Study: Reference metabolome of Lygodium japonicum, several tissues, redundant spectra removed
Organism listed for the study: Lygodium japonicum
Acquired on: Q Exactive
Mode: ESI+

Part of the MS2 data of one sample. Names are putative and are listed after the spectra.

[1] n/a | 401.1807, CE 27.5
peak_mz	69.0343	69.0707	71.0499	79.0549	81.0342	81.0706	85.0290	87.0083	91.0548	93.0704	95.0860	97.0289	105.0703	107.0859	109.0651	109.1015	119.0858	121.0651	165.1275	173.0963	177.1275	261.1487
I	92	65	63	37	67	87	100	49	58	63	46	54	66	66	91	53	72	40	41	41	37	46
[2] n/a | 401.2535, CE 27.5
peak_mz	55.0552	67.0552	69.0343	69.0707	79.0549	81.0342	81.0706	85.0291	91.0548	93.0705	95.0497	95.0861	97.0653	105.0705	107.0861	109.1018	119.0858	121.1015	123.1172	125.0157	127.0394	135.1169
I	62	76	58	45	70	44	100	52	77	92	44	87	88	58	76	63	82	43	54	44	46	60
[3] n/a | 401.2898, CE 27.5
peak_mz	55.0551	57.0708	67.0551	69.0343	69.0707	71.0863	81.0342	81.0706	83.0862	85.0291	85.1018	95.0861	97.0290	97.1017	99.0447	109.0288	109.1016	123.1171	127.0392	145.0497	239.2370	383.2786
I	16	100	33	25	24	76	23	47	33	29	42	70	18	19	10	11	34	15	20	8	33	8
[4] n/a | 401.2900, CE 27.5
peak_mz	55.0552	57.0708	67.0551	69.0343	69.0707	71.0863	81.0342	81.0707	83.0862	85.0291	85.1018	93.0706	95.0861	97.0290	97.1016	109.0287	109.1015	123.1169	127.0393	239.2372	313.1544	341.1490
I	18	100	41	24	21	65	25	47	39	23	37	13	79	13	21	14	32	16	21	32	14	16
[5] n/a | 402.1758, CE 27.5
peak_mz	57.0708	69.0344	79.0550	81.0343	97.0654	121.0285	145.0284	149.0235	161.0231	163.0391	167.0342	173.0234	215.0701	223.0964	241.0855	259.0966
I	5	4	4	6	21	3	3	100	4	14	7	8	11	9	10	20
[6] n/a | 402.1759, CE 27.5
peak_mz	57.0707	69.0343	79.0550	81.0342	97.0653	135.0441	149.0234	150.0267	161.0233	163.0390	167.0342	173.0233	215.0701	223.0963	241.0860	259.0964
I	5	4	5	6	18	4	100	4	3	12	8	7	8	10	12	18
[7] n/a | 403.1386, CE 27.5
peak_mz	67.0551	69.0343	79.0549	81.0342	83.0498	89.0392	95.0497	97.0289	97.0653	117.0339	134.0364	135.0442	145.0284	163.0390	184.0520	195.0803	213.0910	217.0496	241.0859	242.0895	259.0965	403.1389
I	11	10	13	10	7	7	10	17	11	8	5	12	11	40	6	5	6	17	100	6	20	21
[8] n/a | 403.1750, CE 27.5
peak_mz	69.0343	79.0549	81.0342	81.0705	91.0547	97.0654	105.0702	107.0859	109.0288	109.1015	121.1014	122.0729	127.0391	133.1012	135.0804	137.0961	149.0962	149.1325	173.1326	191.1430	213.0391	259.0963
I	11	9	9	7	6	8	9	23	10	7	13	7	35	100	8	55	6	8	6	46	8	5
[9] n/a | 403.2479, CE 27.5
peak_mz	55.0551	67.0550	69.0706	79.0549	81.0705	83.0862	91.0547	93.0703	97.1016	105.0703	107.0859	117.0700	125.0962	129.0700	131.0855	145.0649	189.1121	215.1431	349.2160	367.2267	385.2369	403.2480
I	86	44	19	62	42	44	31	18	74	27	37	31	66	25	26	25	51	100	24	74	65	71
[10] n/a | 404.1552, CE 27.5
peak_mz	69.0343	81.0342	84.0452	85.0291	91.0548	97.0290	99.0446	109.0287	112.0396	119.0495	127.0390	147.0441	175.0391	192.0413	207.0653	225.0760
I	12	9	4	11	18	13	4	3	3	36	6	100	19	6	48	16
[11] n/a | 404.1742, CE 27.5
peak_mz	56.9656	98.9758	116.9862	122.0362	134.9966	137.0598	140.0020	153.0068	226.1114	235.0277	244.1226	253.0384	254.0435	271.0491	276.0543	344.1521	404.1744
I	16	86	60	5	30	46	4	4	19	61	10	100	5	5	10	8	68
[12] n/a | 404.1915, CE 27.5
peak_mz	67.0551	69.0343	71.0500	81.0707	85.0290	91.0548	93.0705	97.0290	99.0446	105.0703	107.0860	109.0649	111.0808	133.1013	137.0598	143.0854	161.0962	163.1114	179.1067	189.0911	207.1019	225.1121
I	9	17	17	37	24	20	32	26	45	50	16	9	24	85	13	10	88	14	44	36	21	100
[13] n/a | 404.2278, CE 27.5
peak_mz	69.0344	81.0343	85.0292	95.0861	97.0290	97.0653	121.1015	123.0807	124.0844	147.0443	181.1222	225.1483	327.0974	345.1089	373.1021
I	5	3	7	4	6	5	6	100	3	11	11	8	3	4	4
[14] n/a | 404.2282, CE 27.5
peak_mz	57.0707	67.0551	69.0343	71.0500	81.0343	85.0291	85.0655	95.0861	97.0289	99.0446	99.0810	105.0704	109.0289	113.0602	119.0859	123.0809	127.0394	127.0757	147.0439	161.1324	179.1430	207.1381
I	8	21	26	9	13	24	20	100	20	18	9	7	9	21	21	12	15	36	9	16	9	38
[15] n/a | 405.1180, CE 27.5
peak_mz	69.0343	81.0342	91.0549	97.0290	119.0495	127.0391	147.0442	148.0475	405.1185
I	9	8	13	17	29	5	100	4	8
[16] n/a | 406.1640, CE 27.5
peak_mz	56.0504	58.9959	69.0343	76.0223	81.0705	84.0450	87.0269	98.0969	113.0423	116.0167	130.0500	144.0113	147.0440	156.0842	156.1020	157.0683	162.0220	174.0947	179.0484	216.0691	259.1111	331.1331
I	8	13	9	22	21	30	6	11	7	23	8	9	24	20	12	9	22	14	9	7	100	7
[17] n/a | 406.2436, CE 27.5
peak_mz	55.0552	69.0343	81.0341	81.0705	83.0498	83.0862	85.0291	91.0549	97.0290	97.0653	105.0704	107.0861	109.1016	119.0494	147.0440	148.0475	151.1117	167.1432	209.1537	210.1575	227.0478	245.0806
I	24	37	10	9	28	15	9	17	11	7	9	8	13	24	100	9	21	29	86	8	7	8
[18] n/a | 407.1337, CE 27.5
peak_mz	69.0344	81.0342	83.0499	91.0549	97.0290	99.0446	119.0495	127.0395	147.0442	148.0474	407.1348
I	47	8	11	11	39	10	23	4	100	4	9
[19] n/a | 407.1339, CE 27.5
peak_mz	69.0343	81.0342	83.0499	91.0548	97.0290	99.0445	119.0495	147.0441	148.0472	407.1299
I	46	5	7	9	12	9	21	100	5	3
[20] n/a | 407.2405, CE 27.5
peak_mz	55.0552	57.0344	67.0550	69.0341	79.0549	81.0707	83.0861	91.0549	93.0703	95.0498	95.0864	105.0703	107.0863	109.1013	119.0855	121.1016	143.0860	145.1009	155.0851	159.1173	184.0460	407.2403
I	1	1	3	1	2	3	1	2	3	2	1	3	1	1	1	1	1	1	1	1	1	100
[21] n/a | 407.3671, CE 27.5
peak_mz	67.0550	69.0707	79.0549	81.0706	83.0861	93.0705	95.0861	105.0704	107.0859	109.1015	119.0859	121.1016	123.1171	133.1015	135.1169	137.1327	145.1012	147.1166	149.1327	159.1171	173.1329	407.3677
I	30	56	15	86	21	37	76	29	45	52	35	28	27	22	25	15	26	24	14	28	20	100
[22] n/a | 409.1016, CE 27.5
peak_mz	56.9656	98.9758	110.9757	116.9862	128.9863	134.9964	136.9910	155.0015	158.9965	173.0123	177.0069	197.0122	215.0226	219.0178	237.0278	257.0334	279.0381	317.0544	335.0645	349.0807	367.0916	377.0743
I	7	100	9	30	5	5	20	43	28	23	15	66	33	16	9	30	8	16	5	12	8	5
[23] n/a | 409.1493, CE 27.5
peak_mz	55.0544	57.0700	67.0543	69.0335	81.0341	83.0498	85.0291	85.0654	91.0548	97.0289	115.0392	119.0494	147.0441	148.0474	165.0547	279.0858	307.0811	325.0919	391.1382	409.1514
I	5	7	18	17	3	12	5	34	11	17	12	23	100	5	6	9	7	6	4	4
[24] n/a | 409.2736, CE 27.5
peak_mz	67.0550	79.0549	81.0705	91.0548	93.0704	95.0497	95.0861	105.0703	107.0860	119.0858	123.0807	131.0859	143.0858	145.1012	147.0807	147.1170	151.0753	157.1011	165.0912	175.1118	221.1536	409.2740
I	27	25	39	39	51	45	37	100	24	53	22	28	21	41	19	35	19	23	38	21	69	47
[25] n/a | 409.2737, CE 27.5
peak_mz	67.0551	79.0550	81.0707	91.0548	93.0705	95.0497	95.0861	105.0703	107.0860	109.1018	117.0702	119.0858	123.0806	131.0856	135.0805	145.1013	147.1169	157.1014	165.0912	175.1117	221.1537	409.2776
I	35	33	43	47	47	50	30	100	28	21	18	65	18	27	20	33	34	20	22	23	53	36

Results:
1 (401.1807): Likely formula C19H28O9 ([M+H]+, ion C19H29O9+). (p = 0.94).
Fragment ions: 69.0343 C4H5O+; 69.0707 C5H9+; 71.0499 C4H7O+; 79.0549 C6H7+; 81.0342 C5H5O+; 81.0706 C6H9+; 85.0290 C4H5O2+; 87.0083 C3H3O3+; 91.0548 C7H7+; 93.0704 C7H9+; 95.0860 C7H11+; 97.0289 C5H5O2+; 105.0703 C8H9+; 107.0859 C8H11+; 109.0651 C7H9O+; 109.1015 C8H13+; 119.0858 C9H11+; 121.0651 C8H9O+; 165.1275 C11H17O+; 173.0963 C12H13O+; 177.1275 C12H17O+; 261.1487 C16H21O3+
2 (401.2535): Likely formula C21H36O7 ([M+H]+, ion C21H37O7+).
Fragment ions: 55.0552 C4H7+; 67.0552 C5H7+; 69.0343 C4H5O+; 69.0707 C5H9+; 79.0549 C6H7+; 81.0342 C5H5O+; 81.0706 C6H9+; 85.0291 C4H5O2+; 91.0548 C7H7+; 93.0705 C7H9+; 95.0497 C6H7O+; 95.0861 C7H11+; 97.0653 C6H9O+; 105.0705 C8H9+; 107.0861 C8H11+; 109.1018 C8H13+; 119.0858 C9H11+; 121.1015 C9H13+; 123.1172 C9H15+; 127.0394 C6H7O3+; 135.1169 C10H15+
3 (401.2898): Ion formula C22H41O6+; adduct and structure open. (p = 1.00).
Fragment ions: 55.0551 C4H7+; 57.0708 C4H9+; 67.0551 C5H7+; 69.0343 C4H5O+; 69.0707 C5H9+; 71.0863 C5H11+; 81.0342 C5H5O+; 81.0706 C6H9+; 83.0862 C6H11+; 85.0291 C4H5O2+; 85.1018 C6H13+; 95.0861 C7H11+; 97.0290 C5H5O2+; 97.1017 C7H13+; 99.0447 C5H7O2+; 109.0288 C6H5O2+; 109.1016 C8H13+; 123.1171 C9H15+; 127.0392 C6H7O3+; 145.0497 C6H9O4+; 239.2370 C16H31O+
4 (401.2900): Ion formula C22H41O6+; adduct and structure open.
Fragment ions: 55.0552 C4H7+; 57.0708 C4H9+; 67.0551 C5H7+; 69.0343 C4H5O+; 69.0707 C5H9+; 71.0863 C5H11+; 81.0342 C5H5O+; 81.0707 C6H9+; 83.0862 C6H11+; 85.0291 C4H5O2+; 85.1018 C6H13+; 93.0706 C7H9+; 95.0861 C7H11+; 97.0290 C5H5O2+; 97.1016 C7H13+; 109.0287 C6H5O2+; 109.1015 C8H13+; 123.1169 C9H15+; 127.0393 C6H7O3+; 239.2372 C16H31O+
5 (402.1758): Likely formula C18H24O9 ([M+NH4]+, ion C18H28NO9+).
Fragment ions: 57.0708 C4H9+; 69.0344 C4H5O+; 81.0343 C5H5O+; 97.0654 C6H9O+; 149.0235 C8H5O3+; 161.0231 C9H5O3+; 163.0391 C9H7O3+; 167.0342 C8H7O4+; 215.0701 C13H11O3+; 223.0964 C12H15O4+; 259.0966 C15H15O4+
6 (402.1759): Likely formula C18H24O9 ([M+NH4]+, ion C18H28NO9+).
Fragment ions: 57.0707 C4H9+; 69.0343 C4H5O+; 79.0550 C6H7+; 81.0342 C5H5O+; 97.0653 C6H9O+; 149.0234 C8H5O3+; 163.0390 C9H7O3+; 167.0342 C8H7O4+; 215.0701 C13H11O3+; 223.0963 C12H15O4+; 241.0860 C15H13O3+; 259.0964 C15H15O4+
7 (403.1386): Ion formula probably C21H23O8+. (p = 0.69).
Fragment ions: 67.0551 C5H7+; 69.0343 C4H5O+; 79.0549 C6H7+; 81.0342 C5H5O+; 83.0498 C5H7O+; 89.0392 C7H5+; 95.0497 C6H7O+; 97.0289 C5H5O2+; 97.0653 C6H9O+; 117.0339 C8H5O+; 135.0442 C8H7O2+; 145.0284 C9H5O2+; 163.0390 C9H7O3+; 195.0803 C14H11O+; 213.0910 C14H13O2+; 217.0496 C12H9O4+; 241.0859 C15H13O3+; 259.0965 C15H15O4+; 403.1389 C21H23O8+ precursor
8 (403.1750): Likely formula C22H26O7 ([M+H]+, ion C22H27O7+).
Fragment ions: 69.0343 C4H5O+; 79.0549 C6H7+; 81.0342 C5H5O+; 81.0705 C6H9+; 91.0547 C7H7+; 97.0654 C6H9O+; 105.0702 C8H9+; 107.0859 C8H11+; 109.0288 C6H5O2+; 109.1015 C8H13+; 121.1014 C9H13+; 127.0391 C6H7O3+; 133.1012 C10H13+; 135.0804 C9H11O+; 137.0961 C9H13O+; 149.0962 C10H13O+; 149.1325 C11H17+; 173.1326 C13H17+; 191.1430 C13H19O+; 213.0391 C9H9O6+; 259.0963 C15H15O4+
9 (403.2479): Ion formula C24H35O5+; adduct and structure open.
Fragment ions: 55.0551 C4H7+; 67.0550 C5H7+; 69.0706 C5H9+; 79.0549 C6H7+; 81.0705 C6H9+; 83.0862 C6H11+; 91.0547 C7H7+; 93.0703 C7H9+; 97.1016 C7H13+; 105.0703 C8H9+; 107.0859 C8H11+; 117.0700 C9H9+; 125.0962 C8H13O+; 129.0700 C10H9+; 131.0855 C10H11+; 145.0649 C10H9O+; 189.1121 C9H17O4+; 215.1431 C15H19O+; 349.2160 C24H29O2+ (loss of 3 H2O); 367.2267 C24H31O3+ (loss of 2 H2O); 403.2480 C24H35O5+ precursor
10 (404.1552): Ion formula C17H26NO10+; adduct and structure open.
Fragment ions: 69.0343 C4H5O+; 81.0342 C5H5O+; 85.0291 C4H5O2+; 91.0548 C7H7+; 97.0290 C5H5O2+; 119.0495 C8H7O+; 127.0390 C6H7O3+; 147.0441 C9H7O2+; 175.0391 C10H7O3+; 207.0653 C11H11O4+; 225.0760 C11H13O5+
11 (404.1742): No confident match or formula.
12 (404.1915): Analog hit: Deoxyloganic acid (Not validated) | CC1CCC2C(C(=O)O)=COC(OC3OC(CO)C(O)C(O)C3O)C12 | [M+NH4]+ | delta +26.0157 | +C2H2. That gives C18H26O9 ([M+NH4]+). The scaffold is a hypothesis.
Fragment ions: 67.0551 C5H7+; 69.0343 C4H5O+; 81.0707 C6H9+; 91.0548 C7H7+; 93.0705 C7H9+; 97.0290 C5H5O2+; 105.0703 C8H9+; 107.0860 C8H11+; 109.0649 C7H9O+; 111.0808 C7H11O+; 133.1013 C10H13+; 143.0854 C11H11+; 161.0962 C11H13O+; 163.1114 C11H15O+; 179.1067 C11H15O2+; 189.0911 C12H13O2+; 207.1019 C12H15O3+; 225.1121 C12H17O4+
13 (404.2278): Likely formula C19H30O8 ([M+NH4]+, ion C19H34NO8+). (p = 0.91).
Structure candidates for C19H30O8 [M+NH4]+, most likely first: CC1=CC(=O)CC(C)(C)C1C1OC1C(C)OC1OC(CO)C(O)C(O)C1O (in silico) (0.07); CC(=O)CCC1=C(C)C(=O)C(OC2OC(CO)C(O)C(O)C2O)CC1(C)C (0.06); something else (0.87)
Fragment ions: 69.0344 C4H5O+; 85.0292 C4H5O2+; 95.0861 C7H11+; 97.0290 C5H5O2+; 97.0653 C6H9O+; 121.1015 C9H13+; 123.0807 C8H11O+; 147.0443 C9H7O2+; 181.1222 C11H17O2+; 225.1483 C13H21O3+
14 (404.2282): Likely formula C19H30O8 ([M+NH4]+, ion C19H34NO8+). (p = 0.97).
Fragment ions: 57.0707 C4H9+; 67.0551 C5H7+; 69.0343 C4H5O+; 71.0500 C4H7O+; 81.0343 C5H5O+; 85.0291 C4H5O2+; 85.0655 C5H9O+; 95.0861 C7H11+; 97.0289 C5H5O2+; 99.0446 C5H7O2+; 99.0810 C6H11O+; 105.0704 C8H9+; 109.0289 C6H5O2+; 113.0602 C6H9O2+; 119.0859 C9H11+; 123.0809 C8H11O+; 127.0394 C6H7O3+; 127.0757 C7H11O2+; 147.0439 C9H7O2+; 161.1324 C12H17+; 179.1430 C12H19O+; 207.1381 C13H19O2+
15 (405.1180): Ion formula C20H21O9+; adduct and structure open. Class: Cinnamic acids and derivatives.
Fragment ions: 69.0343 C4H5O+; 81.0342 C5H5O+; 91.0549 C7H7+; 97.0290 C5H5O2+; 119.0495 C8H7O+; 127.0391 C6H7O3+; 147.0442 C9H7O2+; 405.1185 C20H21O9+ precursor
16 (406.1640): Likely formula C16H27N3O7S ([M+H]+, ion C16H28N3O7S+). Class: Carboxylic acids and derivatives.
Structure candidates for C16H27N3O7S [M+H]+, most likely first: CCCC(CC=O)SCC(NC(=O)CCC(N)C(=O)O)C(=O)NCC(=O)O (0.30); something else (0.70)
Fragment ions: 56.0504 C3H6N+; 58.9959 C2H3S+; 69.0343 C4H5O+; 76.0223 C2H6NS+; 81.0705 C6H9+; 84.0450 C4H6NO+; 87.0269 C4H7S+; 98.0969 C6H12N+; 113.0423 C6H9S+; 116.0167 C4H6NOS+; 130.0500 C5H8NO3+; 144.0113 C5H6NO2S+; 147.0440 C9H7O2+; 156.0842 C8H14NS+; 156.1020 C8H14NO2+; 157.0683 C8H13OS+; 162.0220 C5H8NO3S+; 174.0947 C8H16NOS+; 179.0484 C5H11N2O3S+; 216.0691 C9H14NO3S+; 259.1111 C11H19N2O3S+; 331.1331 C14H23N2O5S+ (loss of C2H5NO2)
17 (406.2436): Ion formula C19H36NO8+; adduct and structure open.
Structure candidates for C19H32O8 [M+NH4]+, most likely first: Ascleposide E, CC(=O)CCC1C2(C)COC1(C)CC(OC1OC(CO)C(O)C(O)C1O)C2 (0.15); 5a,6a-Epoxy-7E-megastigmene-3a,9e-diol 3-glucoside, CC(O)C=CC12OC1(C)CC(OC1OC(CO)C(O)C(O)C1O)CC2(C)C (0.13); CC(=O)CCC1=C(C)C(OC2OC(CO)C(O)C(O)C2O)C(O)CC1(C)C (0.09); Icariside B8, CC(=O)CCC1=C(C)C(O)C(OC2OC(CO)C(O)C(O)C2O)CC1(C)C (0.04); something else (0.59)
Fragment ions: 55.0552 C4H7+; 69.0343 C4H5O+; 81.0341 C5H5O+; 81.0705 C6H9+; 83.0498 C5H7O+; 83.0862 C6H11+; 85.0291 C4H5O2+; 91.0549 C7H7+; 97.0290 C5H5O2+; 97.0653 C6H9O+; 105.0704 C8H9+; 107.0861 C8H11+; 109.1016 C8H13+; 119.0494 C8H7O+; 147.0440 C9H7O2+; 151.1117 C10H15O+; 167.1432 C11H19O+; 209.1537 C13H21O2+
18 (407.1337): Ion formula C20H23O9+; adduct and structure open. (p = 0.99).
Fragment ions: 69.0344 C4H5O+; 81.0342 C5H5O+; 83.0499 C5H7O+; 91.0549 C7H7+; 97.0290 C5H5O2+; 99.0446 C5H7O2+; 119.0495 C8H7O+; 147.0442 C9H7O2+; 407.1348 C20H23O9+ precursor
19 (407.1339): Ion formula C20H23O9+; adduct and structure open.
Fragment ions: 69.0343 C4H5O+; 81.0342 C5H5O+; 83.0499 C5H7O+; 91.0548 C7H7+; 97.0290 C5H5O2+; 99.0445 C5H7O2+; 119.0495 C8H7O+; 147.0441 C9H7O2+
20 (407.2405): Likely formula C21H36O6 ([M+Na]+, ion C21H36NaO6+).
Structure candidates for C21H36O6 [M+Na]+, most likely first: CCCCCC(=O)OC1C=C(CO)C(O)(CO)C2(C)C(O)CCC(C)(C)C12 (0.15); dihydrostemphyloxin I, CCC(CO)C1C(C)(O)C(=O)C2CC(C)(O)CC(C)C2C1(C)C(=O)CCO (0.05); something else (0.80)
Fragment ions: 55.0552 C4H7+; 57.0344 C3H5O+; 67.0550 C5H7+; 69.0341 C4H5O+; 79.0549 C6H7+; 81.0707 C6H9+; 83.0861 C6H11+; 91.0549 C7H7+; 93.0703 C7H9+; 95.0498 C6H7O+; 95.0864 C7H11+; 105.0703 C8H9+; 107.0863 C8H11+; 109.1013 C8H13+; 119.0855 C9H11+; 121.1016 C9H13+; 143.0860 C11H11+; 145.1009 C11H13+; 155.0851 C12H11+; 159.1173 C12H15+; 407.2403 C21H36NaO6+ precursor
21 (407.3671): Ion formula C30H47+; adduct and structure open.
Fragment ions: 67.0550 C5H7+; 69.0707 C5H9+; 79.0549 C6H7+; 81.0706 C6H9+; 83.0861 C6H11+; 93.0705 C7H9+; 95.0861 C7H11+; 105.0704 C8H9+; 107.0859 C8H11+; 109.1015 C8H13+; 119.0859 C9H11+; 121.1016 C9H13+; 123.1171 C9H15+; 133.1015 C10H13+; 135.1169 C10H15+; 137.1327 C10H17+; 145.1012 C11H13+; 147.1166 C11H15+; 149.1327 C11H17+; 159.1171 C12H15+; 173.1329 C13H17+; 407.3677 C30H47+ precursor
22 (409.1016): Unassigned.
23 (409.1493): Likely formula C20H24O9 ([M+H]+, ion C20H25O9+).
Fragment ions: 55.0544 C4H7+; 57.0700 C4H9+; 67.0543 C5H7+; 69.0335 C4H5O+; 83.0498 C5H7O+; 85.0291 C4H5O2+; 85.0654 C5H9O+; 91.0548 C7H7+; 97.0289 C5H5O2+; 115.0392 C5H7O3+; 119.0494 C8H7O+; 147.0441 C9H7O2+; 165.0547 C9H9O3+; 307.0811 C15H15O7+; 325.0919 C15H17O8+ (loss of C5H8O); 409.1514 C20H25O9+ precursor
24 (409.2736): Ion formula C27H37O3+; adduct and structure open.
Fragment ions: 67.0550 C5H7+; 79.0549 C6H7+; 81.0705 C6H9+; 91.0548 C7H7+; 93.0704 C7H9+; 95.0497 C6H7O+; 95.0861 C7H11+; 105.0703 C8H9+; 107.0860 C8H11+; 119.0858 C9H11+; 123.0807 C8H11O+; 131.0859 C10H11+; 143.0858 C11H11+; 145.1012 C11H13+; 147.0807 C10H11O+; 147.1170 C11H15+; 151.0753 C9H11O2+; 157.1011 C12H13+; 165.0912 C10H13O2+; 175.1118 C12H15O+; 221.1536 C14H21O2+; 409.2740 C27H37O3+ precursor
25 (409.2737): Ion formula C27H37O3+; adduct and structure open. (p = 0.99).
Fragment ions: 67.0551 C5H7+; 79.0550 C6H7+; 81.0707 C6H9+; 91.0548 C7H7+; 93.0705 C7H9+; 95.0497 C6H7O+; 95.0861 C7H11+; 105.0703 C8H9+; 107.0860 C8H11+; 109.1018 C8H13+; 117.0702 C9H9+; 119.0858 C9H11+; 123.0806 C8H11O+; 131.0856 C10H11+; 135.0805 C9H11O+; 145.1013 C11H13+; 147.1169 C11H15+; 157.1014 C12H13+; 165.0912 C10H13O2+; 175.1117 C12H15O+; 221.1537 C14H21O2+; 409.2776 C27H37O3+ precursor
